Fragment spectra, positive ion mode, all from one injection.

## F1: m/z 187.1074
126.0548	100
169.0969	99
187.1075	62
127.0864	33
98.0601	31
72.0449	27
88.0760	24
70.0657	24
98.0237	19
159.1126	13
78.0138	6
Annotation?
Fragment formulas: 169.0969 C8H13N2O2+, 126.0548 C6H8NO2+. Likely formula C8H14N2O3 ([M+H]+, ion C8H15N2O3+). tR 0.3 min.

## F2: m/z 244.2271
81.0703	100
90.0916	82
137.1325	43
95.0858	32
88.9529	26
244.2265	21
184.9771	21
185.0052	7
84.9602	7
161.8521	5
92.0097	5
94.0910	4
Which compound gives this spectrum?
Assigned ions: 95.0858 C7H11+, 90.0916 C4H12NO+, 81.0703 C6H9+. Composition C14H30NO2+; not identified further. tR 1.5 min.

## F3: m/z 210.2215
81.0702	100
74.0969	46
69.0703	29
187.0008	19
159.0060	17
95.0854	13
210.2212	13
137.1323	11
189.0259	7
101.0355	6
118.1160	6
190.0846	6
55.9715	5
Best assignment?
Peaks explained: 81.0702 C6H9+, 74.0969 C4H12N+. Likely formula C14H27N ([M+H]+, ion C14H28N+). tR 2.5 min.
Possible structures for C14H27N [M+H]+ (probability): N-butyl-3,7-dimethylocta-2,6-dien-1-amine, CCCCNCC=C(C)CCC=C(C)C (15%); N,N-diethyl-3,7-dimethylocta-2,6-dien-1-amine, CCN(CC)CC=C(C)CCC=C(C)C (8%); other (77%)

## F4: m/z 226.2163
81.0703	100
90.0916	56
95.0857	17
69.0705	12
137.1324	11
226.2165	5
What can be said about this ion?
Main product ions: 95.0857 C7H11+, 90.0916 C4H12NO+, 81.0703 C6H9+. Composition C14H28NO+; not identified further. tR 2.6 min.

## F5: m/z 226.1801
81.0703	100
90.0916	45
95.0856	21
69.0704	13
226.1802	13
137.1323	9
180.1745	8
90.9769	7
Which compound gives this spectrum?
Fragments: 137.1323 C10H17+, 95.0856 C7H11+, 81.0703 C6H9+, 69.0704 C5H9+. Level 3: C13H23NO2 | [M+H]+ | CC(C)=CCCC(C)=CCNC(C)C(=O)O or isomer The isomer *NC(C)C(=O)O with * = one 10:2 alkyl chain fits about as well. tR 2.6 min.

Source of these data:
MS platform: LTQ Orbitrap
Study design: A set of pure natural compounds isolated from various plant species by a company, run as standards for MS/MS spectral library building. No experimental comparison is designed.
Preparation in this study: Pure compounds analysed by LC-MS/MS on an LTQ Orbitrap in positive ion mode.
Sample metadata: run type: standard; material: pure plant-isolated natural compound; method: LTQ Orbitrap, positive mode
Title: MSMS-Chooser-[PF078-Stds-01]
MassIVE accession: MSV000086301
